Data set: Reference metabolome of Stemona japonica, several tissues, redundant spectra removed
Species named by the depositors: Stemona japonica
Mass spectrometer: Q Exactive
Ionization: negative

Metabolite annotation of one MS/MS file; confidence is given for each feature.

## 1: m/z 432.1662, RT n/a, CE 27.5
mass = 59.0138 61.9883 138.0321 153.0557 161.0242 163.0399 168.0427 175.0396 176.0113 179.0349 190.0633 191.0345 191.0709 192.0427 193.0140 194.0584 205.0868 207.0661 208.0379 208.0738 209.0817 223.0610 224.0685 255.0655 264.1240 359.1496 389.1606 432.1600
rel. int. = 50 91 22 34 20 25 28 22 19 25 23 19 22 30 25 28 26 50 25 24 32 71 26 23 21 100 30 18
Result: Tentative composition C22H26NO8-.
Peak assignments: 389.1606 = C21H25O7- loss of HNCO; 359.1496 = C20H23O6- loss of C2H3NO2; 264.1240 = C14H18NO4- loss of C8H8O4; 255.0655 = C15H11O4- loss of C7H15NO4; 224.0685 = C11H12O5-•; 223.0610 = C11H11O5-; 209.0817 = C11H13O4-; 208.0738 = C11H12O4-•; 208.0379 = C10H8O5-•; 207.0661 = C11H11O4-; 205.0868 = C12H13O3-; 194.0584 = C10H10O4-•; 193.0140 = C9H5O5-; 192.0427 = C10H8O4-•; 191.0709 = C11H11O3-; 191.0345 = C10H7O4-; 190.0633 = C11H10O3-•; 179.0349 = C9H7O4-; 175.0396 = C10H7O3-; 168.0427 = C8H8O4-•; 163.0399 = C9H7O3-; 161.0242 = C9H5O3-; 153.0557 = C8H9O3-; 138.0321 = C7H6O3-•; 59.0138 = C2H3O2-

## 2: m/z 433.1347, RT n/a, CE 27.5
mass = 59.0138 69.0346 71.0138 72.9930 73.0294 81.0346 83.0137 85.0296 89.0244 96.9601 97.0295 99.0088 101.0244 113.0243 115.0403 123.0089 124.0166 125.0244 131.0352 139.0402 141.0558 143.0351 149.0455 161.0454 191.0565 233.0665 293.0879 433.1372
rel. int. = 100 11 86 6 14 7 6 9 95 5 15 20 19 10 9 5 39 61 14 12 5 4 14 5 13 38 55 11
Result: Likely formula C18H26O12 ([M-H]-, ion C18H25O12-).
Peak assignments: 433.1372 = C18H25O12- (precursor); 293.0879 = C11H17O9- loss of C7H8O3; 233.0665 = C9H13O7-; 191.0565 = C7H11O6-; 161.0454 = C6H9O5-; 149.0455 = C5H9O5-; 143.0351 = C6H7O4-; 141.0558 = C7H9O3-; 139.0402 = C7H7O3-; 131.0352 = C5H7O4-; 125.0244 = C6H5O3-; 124.0166 = C6H4O3-•; 115.0403 = C5H7O3-; 113.0243 = C5H5O3-; 101.0244 = C4H5O3-; 99.0088 = C4H3O3-; 97.0295 = C5H5O2-; 89.0244 = C3H5O3-; 85.0296 = C4H5O2-; 83.0137 = C4H3O2-; 81.0346 = C5H5O-; 73.0294 = C3H5O2-; 72.9930 = C2HO3-; 71.0138 = C3H3O2-; 69.0346 = C4H5O-; 59.0138 = C2H3O2-

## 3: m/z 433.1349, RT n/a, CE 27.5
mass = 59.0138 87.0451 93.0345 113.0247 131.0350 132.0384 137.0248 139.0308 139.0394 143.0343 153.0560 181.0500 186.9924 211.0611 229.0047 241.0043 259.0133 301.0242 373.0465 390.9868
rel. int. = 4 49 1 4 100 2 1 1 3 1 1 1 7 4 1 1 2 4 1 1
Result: Composition C18H25O12-; not identified further.
Peak assignments: 131.0350 = C5H7O4-; 87.0451 = C4H7O2-

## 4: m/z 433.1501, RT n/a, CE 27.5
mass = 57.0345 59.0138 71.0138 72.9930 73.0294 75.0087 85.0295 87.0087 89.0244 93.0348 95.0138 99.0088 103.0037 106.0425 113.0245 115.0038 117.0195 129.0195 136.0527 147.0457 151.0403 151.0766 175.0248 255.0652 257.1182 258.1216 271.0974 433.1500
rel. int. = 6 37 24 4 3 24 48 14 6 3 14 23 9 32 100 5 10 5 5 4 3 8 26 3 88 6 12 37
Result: Level 3: related to the [M-H]- ion of estriol 3-glucuronide, CC12CCC3c4ccc(OC5OC(C(=O)O)C(O)C(O)C5O)cc4CCC3C1CC(O)C2O, with -C2H6 (-30.0470 Da). Likely C22H26O9, observed as [M-H]-. The link is tentative.
Peak assignments: 433.1500 = C22H25O9- (precursor); 257.1182 = C16H17O3- loss of C6H8O6; 175.0248 = C6H7O6-; 129.0195 = C5H5O4-; 117.0195 = C4H5O4-; 115.0038 = C4H3O4-; 113.0245 = C5H5O3-; 103.0037 = C3H3O4-; 99.0088 = C4H3O3-; 95.0138 = C5H3O2-; 89.0244 = C3H5O3-; 87.0087 = C3H3O3-; 85.0295 = C4H5O2-; 75.0087 = C2H3O3-; 72.9930 = C2HO3-; 71.0138 = C3H3O2-; 59.0138 = C2H3O2-

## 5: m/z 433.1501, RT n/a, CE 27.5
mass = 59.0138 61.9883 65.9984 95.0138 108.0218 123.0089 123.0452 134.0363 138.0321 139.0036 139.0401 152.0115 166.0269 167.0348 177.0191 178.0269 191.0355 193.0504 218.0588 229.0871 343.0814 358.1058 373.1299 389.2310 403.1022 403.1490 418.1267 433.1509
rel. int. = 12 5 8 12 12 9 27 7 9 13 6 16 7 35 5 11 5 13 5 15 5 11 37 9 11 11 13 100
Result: Composition C22H25O9-; not identified further.
Peak assignments: 433.1509 = C22H25O9- (precursor); 418.1267 = C21H22O9-•; 403.1022 = C20H19O9- loss of C2H6; 373.1299 = C20H21O7- loss of C2H4O2; 358.1058 = C19H18O7-•; 343.0814 = C18H15O7- loss of C4H10O2; 229.0871 = C14H13O3-; 218.0588 = C12H10O4-•; 193.0504 = C10H9O4-; 191.0355 = C10H7O4-; 178.0269 = C9H6O4-•; 177.0191 = C9H5O4-; 167.0348 = C8H7O4-; 166.0269 = C8H6O4-•; 152.0115 = C7H4O4-•; 139.0401 = C7H7O3-; 138.0321 = C7H6O3-•; 123.0452 = C7H7O2-; 108.0218 = C6H4O2-•; 95.0138 = C5H3O2-; 59.0138 = C2H3O2-

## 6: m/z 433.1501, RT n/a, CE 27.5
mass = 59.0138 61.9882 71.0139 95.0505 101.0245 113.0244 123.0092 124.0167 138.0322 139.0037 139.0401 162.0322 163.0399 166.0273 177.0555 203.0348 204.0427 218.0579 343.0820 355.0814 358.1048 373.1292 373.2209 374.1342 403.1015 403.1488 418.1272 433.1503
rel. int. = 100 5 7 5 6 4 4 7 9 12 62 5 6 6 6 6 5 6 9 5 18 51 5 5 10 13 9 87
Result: Composition C22H25O9-; not identified further.
Peak assignments: 433.1503 = C22H25O9- (precursor); 373.1292 = C20H21O7- loss of C2H4O2; 358.1048 = C19H18O7-•; 355.0814 = C19H15O7- loss of C3H10O2; 343.0820 = C18H15O7- loss of C4H10O2; 203.0348 = C11H7O4-; 177.0555 = C10H9O3-; 163.0399 = C9H7O3-; 139.0401 = C7H7O3-; 113.0244 = C5H5O3-; 101.0245 = C4H5O3-; 95.0505 = C6H7O-; 71.0139 = C3H3O2-; 59.0138 = C2H3O2-

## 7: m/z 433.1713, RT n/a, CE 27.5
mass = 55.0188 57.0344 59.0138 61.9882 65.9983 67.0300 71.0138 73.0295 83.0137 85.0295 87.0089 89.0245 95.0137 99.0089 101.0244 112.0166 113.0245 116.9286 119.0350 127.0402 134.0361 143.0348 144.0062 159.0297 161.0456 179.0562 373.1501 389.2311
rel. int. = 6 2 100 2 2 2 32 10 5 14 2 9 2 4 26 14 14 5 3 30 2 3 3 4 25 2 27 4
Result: Composition C19H29O11-; not identified further.
Peak assignments: 373.1501 = C17H25O9- loss of C2H4O2; 161.0456 = C6H9O5-; 159.0297 = C6H7O5-; 127.0402 = C6H7O3-; 113.0245 = C5H5O3-; 112.0166 = C5H4O3-•; 101.0244 = C4H5O3-; 99.0089 = C4H3O3-; 89.0245 = C3H5O3-; 85.0295 = C4H5O2-; 83.0137 = C4H3O2-; 73.0295 = C3H5O2-; 71.0138 = C3H3O2-; 59.0138 = C2H3O2-; 55.0188 = C3H3O-

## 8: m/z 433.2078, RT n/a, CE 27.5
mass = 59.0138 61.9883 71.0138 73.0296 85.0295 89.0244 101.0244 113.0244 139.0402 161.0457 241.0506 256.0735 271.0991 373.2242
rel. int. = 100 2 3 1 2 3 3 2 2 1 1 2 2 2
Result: Composition C20H33O10-; not identified further.
Peak assignments: 59.0138 = C2H3O2-

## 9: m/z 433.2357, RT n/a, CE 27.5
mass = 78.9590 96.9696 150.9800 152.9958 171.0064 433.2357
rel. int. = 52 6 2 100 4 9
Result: Likely formula C21H39O7P ([M-H]-, ion C21H38O7P-).
Peak assignments: 433.2357 = C21H38O7P- (precursor); 171.0064 = C3H8O6P-; 152.9958 = C3H6O5P-; 96.9696 = H2O4P-; 78.9590 = O3P-

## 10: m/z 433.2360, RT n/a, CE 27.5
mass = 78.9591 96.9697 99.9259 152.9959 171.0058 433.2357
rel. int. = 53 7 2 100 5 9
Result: Likely formula C21H39O7P ([M-H]-, ion C21H38O7P-).
Peak assignments: 433.2357 = C21H38O7P- (precursor); 171.0058 = C3H8O6P-; 152.9959 = C3H6O5P-; 96.9697 = H2O4P-; 78.9591 = O3P-

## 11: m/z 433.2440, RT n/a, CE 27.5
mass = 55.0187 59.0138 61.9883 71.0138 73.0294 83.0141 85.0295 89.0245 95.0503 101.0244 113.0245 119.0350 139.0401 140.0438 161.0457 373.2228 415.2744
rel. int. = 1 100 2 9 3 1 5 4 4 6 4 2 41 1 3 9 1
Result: Composition C21H37O9-; not identified further.
Peak assignments: 373.2228 = C19H33O7- loss of C2H4O2; 139.0401 = C7H7O3-; 113.0245 = C5H5O3-; 101.0244 = C4H5O3-; 95.0503 = C6H7O-; 89.0245 = C3H5O3-; 85.0295 = C4H5O2-; 71.0138 = C3H3O2-; 59.0138 = C2H3O2-

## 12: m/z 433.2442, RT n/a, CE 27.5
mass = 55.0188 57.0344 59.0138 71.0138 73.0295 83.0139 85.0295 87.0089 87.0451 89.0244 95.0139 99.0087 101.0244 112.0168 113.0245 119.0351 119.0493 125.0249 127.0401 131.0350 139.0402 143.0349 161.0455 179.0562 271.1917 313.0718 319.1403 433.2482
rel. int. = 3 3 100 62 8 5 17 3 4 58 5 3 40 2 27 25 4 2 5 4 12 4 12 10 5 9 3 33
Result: Composition C21H37O9-; not identified further.
Peak assignments: 433.2482 = C21H37O9- (precursor); 271.1917 = C15H27O4- loss of C6H10O5; 179.0562 = C6H11O6-; 161.0455 = C6H9O5-; 143.0349 = C6H7O4-; 139.0402 = C7H7O3-; 127.0401 = C6H7O3-; 119.0493 = C8H7O-; 119.0351 = C4H7O4-; 113.0245 = C5H5O3-; 101.0244 = C4H5O3-; 95.0139 = C5H3O2-; 89.0244 = C3H5O3-; 87.0451 = C4H7O2-; 85.0295 = C4H5O2-; 83.0139 = C4H3O2-; 73.0295 = C3H5O2-; 71.0138 = C3H3O2-; 59.0138 = C2H3O2-

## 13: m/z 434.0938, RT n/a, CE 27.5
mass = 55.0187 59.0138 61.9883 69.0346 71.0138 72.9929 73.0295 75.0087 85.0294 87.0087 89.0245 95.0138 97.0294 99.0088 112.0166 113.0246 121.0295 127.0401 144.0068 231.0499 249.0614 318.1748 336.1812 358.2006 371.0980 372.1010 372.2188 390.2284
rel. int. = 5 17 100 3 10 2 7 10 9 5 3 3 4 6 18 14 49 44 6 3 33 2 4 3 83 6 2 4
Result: Tentative composition C16H20NO13-.
Peak assignments: 249.0614 = C9H13O8- loss of C7H7NO5; 127.0401 = C6H7O3-; 121.0295 = C7H5O2-; 113.0246 = C5H5O3-; 112.0166 = C5H4O3-•; 99.0088 = C4H3O3-; 97.0294 = C5H5O2-; 87.0087 = C3H3O3-; 85.0294 = C4H5O2-; 75.0087 = C2H3O3-; 73.0295 = C3H5O2-; 71.0138 = C3H3O2-; 59.0138 = C2H3O2-; 55.0187 = C3H3O-

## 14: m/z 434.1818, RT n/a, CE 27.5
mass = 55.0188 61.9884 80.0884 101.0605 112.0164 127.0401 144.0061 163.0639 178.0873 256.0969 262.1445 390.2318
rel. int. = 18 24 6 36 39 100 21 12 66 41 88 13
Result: Tentative composition C22H28NO8-.
Peak assignments: 262.1445 = C15H20NO3- loss of C7H8O5; 178.0873 = C10H12NO2-; 163.0639 = C9H9NO2-•; 144.0061 = C5H4O5-•; 127.0401 = C6H7O3-; 112.0164 = C5H4O3-•; 101.0605 = C5H9O2-; 55.0188 = C3H3O-

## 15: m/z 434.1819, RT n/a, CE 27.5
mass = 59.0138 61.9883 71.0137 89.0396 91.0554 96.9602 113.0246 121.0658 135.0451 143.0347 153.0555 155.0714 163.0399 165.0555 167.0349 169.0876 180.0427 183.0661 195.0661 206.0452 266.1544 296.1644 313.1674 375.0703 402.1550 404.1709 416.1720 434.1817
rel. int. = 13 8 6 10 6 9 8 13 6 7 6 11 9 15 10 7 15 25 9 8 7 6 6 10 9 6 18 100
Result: Composition C22H28NO8-; not identified further.
Peak assignments: 434.1817 = C22H28NO8- (precursor); 416.1720 = C22H26NO7- loss of H2O; 404.1709 = C21H26NO7- loss of CH2O; 402.1550 = C21H24NO7- loss of CH4O; 313.1674 = C19H23NO3-•; 266.1544 = C18H20NO- loss of C4H8O7; 206.0452 = C10H8NO4-; 195.0661 = C10H11O4-; 183.0661 = C9H11O4-; 180.0427 = C9H8O4-•; 169.0876 = C9H13O3-; 167.0349 = C8H7O4-; 165.0555 = C9H9O3-; 163.0399 = C9H7O3-; 155.0714 = C8H11O3-; 153.0555 = C8H9O3-; 143.0347 = C6H7O4-; 135.0451 = C8H7O2-; 121.0658 = C8H9O-; 113.0246 = C5H5O3-; 91.0554 = C7H7-; 89.0396 = C7H5-; 71.0137 = C3H3O2-; 59.0138 = C2H3O2-

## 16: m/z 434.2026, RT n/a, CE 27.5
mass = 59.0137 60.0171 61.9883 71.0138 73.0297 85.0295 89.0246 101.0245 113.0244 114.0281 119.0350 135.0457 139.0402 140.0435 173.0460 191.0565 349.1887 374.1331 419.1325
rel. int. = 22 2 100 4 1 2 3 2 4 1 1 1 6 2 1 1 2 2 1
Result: The ion is best explained as C19H32NO10-.
Peak assignments: 139.0402 = C7H7O3-; 59.0137 = C2H3O2-

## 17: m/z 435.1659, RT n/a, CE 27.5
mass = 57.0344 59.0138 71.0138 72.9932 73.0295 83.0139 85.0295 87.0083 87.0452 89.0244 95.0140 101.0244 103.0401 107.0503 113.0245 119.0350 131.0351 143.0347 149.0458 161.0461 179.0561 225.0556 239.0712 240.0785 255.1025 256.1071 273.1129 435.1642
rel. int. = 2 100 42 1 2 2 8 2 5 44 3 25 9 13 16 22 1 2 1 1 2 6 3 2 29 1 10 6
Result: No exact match. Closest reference: a known compound, CC(C)=CCc1cc(OC2OC(CO)C(O)C(O)C2O)cc(CC=C(C)C)c1C(O)C(=O)O ([M-H]- 465.2130), shifted by -30.0470 (-C2H6). So [M-H]- of C22H28O9. The formula is firmer than the structure.
Peak assignments: 435.1642 = C22H27O9- (precursor); 273.1129 = C16H17O4- loss of C6H10O5; 255.1025 = C16H15O3- loss of C6H12O6; 179.0561 = C6H11O6-; 149.0458 = C5H9O5-; 143.0347 = C6H7O4-; 131.0351 = C5H7O4-; 119.0350 = C4H7O4-; 113.0245 = C5H5O3-; 101.0244 = C4H5O3-; 95.0140 = C5H3O2-; 89.0244 = C3H5O3-; 85.0295 = C4H5O2-; 83.0139 = C4H3O2-; 73.0295 = C3H5O2-; 72.9932 = C2HO3-; 71.0138 = C3H3O2-; 59.0138 = C2H3O2-; 57.0344 = C3H5O-

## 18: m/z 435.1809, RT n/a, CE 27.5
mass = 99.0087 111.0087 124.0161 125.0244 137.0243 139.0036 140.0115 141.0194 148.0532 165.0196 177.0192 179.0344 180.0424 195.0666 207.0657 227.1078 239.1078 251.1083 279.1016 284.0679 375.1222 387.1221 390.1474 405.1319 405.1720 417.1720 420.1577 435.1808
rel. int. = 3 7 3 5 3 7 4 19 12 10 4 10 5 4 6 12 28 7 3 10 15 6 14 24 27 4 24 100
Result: Likely formula C26H28O6 ([M-H]-, ion C26H27O6-).
Peak assignments: 435.1808 = C26H27O6- (precursor); 420.1577 = C25H24O6-•; 417.1720 = C26H25O5- loss of H2O; 405.1720 = C25H25O5- loss of CH2O; 390.1474 = C24H22O5-•; 251.1083 = C17H15O2- loss of C9H12O4; 239.1078 = C16H15O2- loss of C10H12O4; 227.1078 = C15H15O2-; 207.0657 = C11H11O4-; 195.0666 = C10H11O4-; 180.0424 = C9H8O4-•; 179.0344 = C9H7O4-; 177.0192 = C9H5O4-; 165.0196 = C8H5O4-; 148.0532 = C9H8O2-•; 141.0194 = C6H5O4-; 140.0115 = C6H4O4-•; 137.0243 = C7H5O3-; 125.0244 = C6H5O3-; 124.0161 = C6H4O3-•; 111.0087 = C5H3O3-; 99.0087 = C4H3O3-

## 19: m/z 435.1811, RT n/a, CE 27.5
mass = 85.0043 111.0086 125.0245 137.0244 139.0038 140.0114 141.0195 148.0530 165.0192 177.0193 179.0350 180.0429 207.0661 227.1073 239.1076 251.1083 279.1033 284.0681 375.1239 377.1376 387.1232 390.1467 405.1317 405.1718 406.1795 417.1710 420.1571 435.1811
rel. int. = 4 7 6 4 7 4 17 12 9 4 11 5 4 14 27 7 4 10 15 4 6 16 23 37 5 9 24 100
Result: Likely formula C26H28O6 ([M-H]-, ion C26H27O6-).
Peak assignments: 435.1811 = C26H27O6- (precursor); 420.1571 = C25H24O6-•; 417.1710 = C26H25O5- loss of H2O; 406.1795 = C25H26O5-•; 405.1718 = C25H25O5- loss of CH2O; 390.1467 = C24H22O5-•; 387.1232 = C24H19O5- loss of C2H8O; 375.1239 = C23H19O5- loss of C3H8O; 284.0681 = C16H12O5-•; 279.1033 = C18H15O3- loss of C8H12O3; 251.1083 = C17H15O2- loss of C9H12O4; 239.1076 = C16H15O2- loss of C10H12O4; 227.1073 = C15H15O2-; 207.0661 = C11H11O4-; 180.0429 = C9H8O4-•; 179.0350 = C9H7O4-; 177.0193 = C9H5O4-; 165.0192 = C8H5O4-; 148.0530 = C9H8O2-•; 141.0195 = C6H5O4-; 140.0114 = C6H4O4-•; 137.0244 = C7H5O3-; 125.0245 = C6H5O3-; 111.0086 = C5H3O3-

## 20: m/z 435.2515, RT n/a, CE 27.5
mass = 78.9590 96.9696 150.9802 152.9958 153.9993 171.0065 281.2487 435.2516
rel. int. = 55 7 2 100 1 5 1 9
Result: LPA 18:1, C21H41O7P, [M-H]- (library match). The chain is known only by its carbons and double bonds.
Peak assignments: 435.2516 = C21H40O7P- (precursor); 281.2487 = C18H33O2- loss of C3H7O5P; 171.0065 = C3H8O6P-; 152.9958 = C3H6O5P-; 96.9696 = H2O4P-; 78.9590 = O3P-

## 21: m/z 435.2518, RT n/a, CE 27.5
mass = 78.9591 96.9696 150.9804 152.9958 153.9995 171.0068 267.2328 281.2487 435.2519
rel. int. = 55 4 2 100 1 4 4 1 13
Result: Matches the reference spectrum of LPA 18:1: C21H41O7P, ion [M-H]-.
Peak assignments: 435.2519 = C21H40O7P- (precursor); 281.2487 = C18H33O2- loss of C3H7O5P; 171.0068 = C3H8O6P-; 152.9958 = C3H6O5P-; 96.9696 = H2O4P-; 78.9591 = O3P-

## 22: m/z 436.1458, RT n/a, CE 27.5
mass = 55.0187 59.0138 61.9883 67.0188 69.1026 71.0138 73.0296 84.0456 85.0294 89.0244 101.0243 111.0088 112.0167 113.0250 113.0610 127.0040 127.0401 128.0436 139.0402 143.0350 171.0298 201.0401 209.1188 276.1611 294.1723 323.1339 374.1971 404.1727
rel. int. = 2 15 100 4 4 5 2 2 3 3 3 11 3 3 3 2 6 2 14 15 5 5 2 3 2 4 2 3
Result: Level 4: C17H26NO12-.
Peak assignments: 201.0401 = C8H9O6-; 171.0298 = C7H7O5-; 143.0350 = C6H7O4-; 139.0402 = C7H7O3-; 127.0401 = C6H7O3-; 111.0088 = C5H3O3-; 71.0138 = C3H3O2-; 59.0138 = C2H3O2-
